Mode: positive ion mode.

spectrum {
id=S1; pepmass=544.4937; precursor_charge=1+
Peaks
509.4567(340) = C32H61O4+ loss of H2O + NH3
491.4450(890) = C32H59O3+ loss of 2 H2O + NH3
253.2162(386) = C16H29O2+
239.2364(999) = C16H31O+
235.2052(271) = C16H27O+
138.0911(161)
121.0649(281) = C8H9O+
109.1014(218) = C8H13+
97.1013(155) = C7H13+
95.0859(373) = C7H11+
83.0859(212) = C6H11+
81.0703(178) = C6H9+
71.0861(217) = C5H11+
57.0705(185) = C4H9+
}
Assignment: Ion C32H66NO5+, likely [M+NH4]+ of C32H62O5; structure open. (p = 0.99). Retention time: 21.4 min.

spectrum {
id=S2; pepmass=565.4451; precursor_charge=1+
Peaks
565.4379(441)
547.4355(395) = C34H59O5+ loss of H2O
533.2553(238)
529.4245(804) = C34H57O4+ loss of 2 H2O
511.4143(145) = C34H55O3+ loss of 3 H2O
277.2156(999) = C18H29O2+
175.1477(132) = C13H19+
161.1322(134) = C12H17+
151.1119(226) = C10H15O+
135.1166(133) = C10H15+
121.1012(191) = C9H13+
109.1013(163) = C8H13+
95.0857(133) = C7H11+
81.0701(217) = C6H9+
}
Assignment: Precursor ion composition C34H61O6+; no structure assigned. Retention time: 19.3 min.

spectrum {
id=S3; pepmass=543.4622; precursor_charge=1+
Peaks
525.4501(347) = C32H61O5+ loss of H2O
507.4403(999) = C32H59O4+ loss of 2 H2O
489.4290(581) = C32H57O3+ loss of 3 H2O
471.4178(114)
255.2311(209) = C16H31O2+
237.2198(191)
235.2053(258) = C16H27O+
217.1944(180) = C16H25+
135.1169(166) = C10H15+
121.1014(207) = C9H13+
97.1014(140) = C7H13+
95.0858(254) = C7H11+
83.0859(141) = C6H11+
81.0703(162) = C6H9+
}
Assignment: Ion C32H63O6+, likely [M+H]+ of C32H62O6; structure open. (p = 0.97). Retention time: 19.2 min.

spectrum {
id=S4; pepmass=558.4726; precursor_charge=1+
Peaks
541.4423(141)
523.4326(254)
505.4243(999) = C32H57O4+ loss of 2 H2O + NH3
487.4124(142)
271.2259(131) = C16H31O3+
253.2151(226)
235.2051(224) = C16H27O+
217.1949(152) = C16H25+
135.1167(172) = C10H15+
121.1012(161) = C9H13+
121.0647(171) = C8H9O+
109.1012(131) = C8H13+
95.0858(111) = C7H11+
81.0701(106) = C6H9+
}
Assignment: Ion C32H64NO6+, likely [M+NH4]+ of C32H60O6; structure open. (p = 0.95). Retention time: 19.4 min.
Structure candidates for C32H60O6 [M+NH4]+, most likely first: Malyngolide dimer, CCCCCCCCCC1(CO)CCC(C)C(=O)OC(CO)(CCCCCCCCC)CCC(C)C(=O)O1 0.15; none of these 0.85

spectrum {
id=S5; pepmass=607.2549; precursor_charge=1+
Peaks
607.2543(999) = C35H35N4O6+ (precursor)
579.2605(15) = C34H35N4O5+ loss of CO
551.3294(111)
551.2541(8)
548.2401(25)
547.2334(275) = C33H31N4O4+ loss of C2H4O2
519.2368(18)
495.2649(255) = C32H35N2O3+
439.2029(126) = C31H25N3+•
383.1410(34) = C27H17N3+•
97.0023(10)
57.0705(14) = C4H9+
}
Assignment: Ion C35H35N4O6+, likely [M+H]+ of C35H34N4O6; structure open. Class: Tetrapyrroles and derivatives. (p = 0.90). Retention time: 18.7 min.
Structure candidates for C35H34N4O6 [M+H]+, most likely first: C=Cc1c(C)c2cc3nc(cc4[nH]c(cc5nc(cc1[nH]2)C(C)=C5CCC(=O)O)c(C)c4C=CC(=O)O)C(CCC(=O)O)=C3C 0.30; none of these 0.70

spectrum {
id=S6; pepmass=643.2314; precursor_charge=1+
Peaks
643.2304(999) = C31H37FN4O8P+ (precursor)
625.2202(378) = C31H35FN4O7P+ loss of H2O
611.2045(39) = C30H33FN4O7P+ loss of CH4O
607.2485(14)
593.1951(145) = C30H31FN4O6P+ loss of CH6O2
584.2145(23) = C29H35N3O8P+ loss of C2H2FN
583.2103(27) = C29H33FN4O6P+ loss of C2H4O2
575.1851(55) = C30H29FN4O5P+ loss of CH8O3
565.1998(132)
549.2037(74)
537.2061(13)
519.1936(53)
493.1789(17)
95.0859(12)
}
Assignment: Ion C31H37FN4O8P+; neutral C31H36FN4O8P, RDBE 16; structure open. Retention time: 20.9 min.

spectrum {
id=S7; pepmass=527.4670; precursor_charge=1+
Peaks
491.4450(568) = C32H59O3+ loss of 2 H2O
253.2160(272) = C16H29O2+
239.2365(999) = C16H31O+
235.2052(230) = C16H27O+
123.1167(100) = C9H15+
109.1014(158) = C8H13+
97.1015(189) = C7H13+
95.0859(290) = C7H11+
85.1015(128) = C6H13+
83.0860(197) = C6H11+
81.0702(158) = C6H9+
71.0860(224) = C5H11+
69.0704(93) = C5H9+
57.0705(236) = C4H9+
}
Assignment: Ion C32H63O5+, likely [M+H]+ of C32H62O5; structure open. (p = 0.78). Retention time: 21.4 min.

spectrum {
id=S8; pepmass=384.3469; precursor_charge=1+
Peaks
338.3409(999) = C22H44NO+ loss of CH2O2
321.3140(110)
303.3036(54) = C22H39+ loss of CH7NO3
135.1166(34)
111.1169(45) = C8H15+
109.1013(40)
100.0759(46) = C5H10NO+
97.1015(78) = C7H13+
95.0856(43) = C7H11+
83.0859(68) = C6H11+
81.0700(39)
71.0859(40) = C5H11+
69.0702(38)
57.0704(38)
}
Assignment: Ion C23H46NO3+, likely [M+H]+ of C23H45NO3; structure open. Class: Fatty Acyls. (p = 0.96). Retention time: 19.9 min.

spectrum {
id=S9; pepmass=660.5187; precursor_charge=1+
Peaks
643.4935(999) = C40H67O6+ loss of NH3
625.4823(930) = C40H65O5+ loss of H2O + NH3
607.4694(154)
445.3676(118) = C29H49O3+
353.3507(223)
347.1857(152) = C20H27O5+
337.2100(358)
336.2060(379)
319.1904(188) = C19H27O4+
308.2945(350) = C20H38NO+
301.1797(323) = C19H25O3+
205.1214(103) = C13H17O2+
181.1221(673) = C11H17O2+
81.0705(91) = C6H9+
}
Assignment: Composition C40H70NO6+; not identified further. (p = 0.93). Retention time: 21.3 min.

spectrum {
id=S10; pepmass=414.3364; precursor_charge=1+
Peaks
414.3360(999) = C27H44NO2+ (precursor)
307.2624(69) = C20H35O2+
251.1996(64) = C16H27O2+
237.1846(74) = C15H25O2+
223.1689(58) = C14H23O2+
209.1528(62) = C13H21O2+
195.1376(57) = C12H19O2+
181.1220(96) = C11H17O2+
167.1064(99) = C10H15O2+
111.0442(397) = C6H7O2+
108.0809(325) = C7H10N+
95.0858(51) = C7H11+
83.0860(45) = C6H11+
81.0703(47) = C6H9+
}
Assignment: Composition C27H44NO2+; not identified further. (p = 0.97). Retention time: 21.0 min.

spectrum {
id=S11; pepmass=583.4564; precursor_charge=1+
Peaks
313.2354(138)
295.2265(550) = C18H31O3+
277.2157(999) = C18H29O2+
271.2266(294) = C16H31O3+
253.2155(449) = C16H29O2+
235.2054(210) = C16H27O+
217.1947(171) = C16H25+
135.1169(140) = C10H15+
121.1012(182) = C9H13+
111.1168(82) = C8H15+
97.1015(160) = C7H13+
95.0858(89) = C7H11+
81.0703(114) = C6H9+
69.0704(81) = C5H9+
}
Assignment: Ion C34H63O7+; neutral C34H62O7, RDBE 4; structure open. Retention time: 18.4 min.

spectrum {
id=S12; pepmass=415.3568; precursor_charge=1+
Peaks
415.3589(705) = C28H47O2+ (precursor)
397.3477(494)
163.1483(316) = C12H19+
149.1323(527) = C11H17+
139.1116(519) = C9H15O+
135.1166(462) = C10H15+
133.1011(330) = C10H13+
121.1011(999) = C9H13+
109.1013(715) = C8H13+
107.0857(317) = C8H11+
95.0858(779) = C7H11+
93.0702(290) = C7H9+
81.0702(483) = C6H9+
69.0704(436) = C5H9+
}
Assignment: Composition C28H47O2+; not identified further. (p = 1.00). Retention time: 18.5 min.

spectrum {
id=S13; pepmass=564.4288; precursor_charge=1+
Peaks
547.4036(81) = C30H59O6S+ loss of NH3
379.2143(121) = C18H35O6S+
361.2038(87)
289.1827(157) = C15H29O3S+
263.1637(143) = C16H23O3+
211.0267(112) = C6H11O6S+
193.0164(246) = C6H9O5S+
120.9954(999) = C3H5O3S+
111.1169(46) = C8H15+
102.9850(94) = C3H3O2S+
97.1015(55) = C7H13+
85.1016(74) = C6H13+
71.0861(88) = C5H11+
57.0706(89) = C4H9+
}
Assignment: Composition C30H62NO6S+; not identified further. (p = 0.98). Retention time: 21.0 min.

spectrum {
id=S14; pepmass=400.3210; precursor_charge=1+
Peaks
400.3205(999) = C26H42NO2+ (precursor)
307.2627(133) = C20H35O2+ loss of C6H7N
251.2000(120) = C16H27O2+
237.1842(115) = C15H25O2+
223.1696(108) = C14H23O2+
209.1531(84) = C13H21O2+
195.1375(115) = C12H19O2+
181.1222(117) = C11H17O2+
167.1063(154) = C10H15O2+
121.1014(84) = C9H13+
111.0442(633) = C6H7O2+
94.0654(191) = C6H8N+
69.0703(75) = C5H9+
57.0704(72) = C4H9+
}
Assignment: Ion formula probably C26H42NO2+. (p = 0.59). Retention time: 20.5 min.

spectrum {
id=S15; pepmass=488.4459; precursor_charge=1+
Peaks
488.4454(999) = C32H58NO2+ (precursor)
138.0911(420) = C8H12NO+
121.0648(803) = C8H9O+
57.0705(24) = C4H9+
}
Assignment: C32H57NO2, seen as [M+H]+. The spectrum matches N-Tetracosanoyltyramine, CCCCCCCCCCCCCCCCCCCCCCCC(=O)NCCc1ccc(O)cc1 (MSI level 2). Branching and double-bond position are not determined by this spectrum. Retention time: 19.8 min.

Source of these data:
Source: Solanum argenteum
Mass spectrometer: Q Exactive Plus
Preparation in this study: Herbarium plant material extracted; LC-MS/MS on Q Exactive Plus in positive mode.
Material: herbarium plant specimen
Method: positive mode, Q Exactive Plus
Project: RFA Herbarium Solanum samples 2018
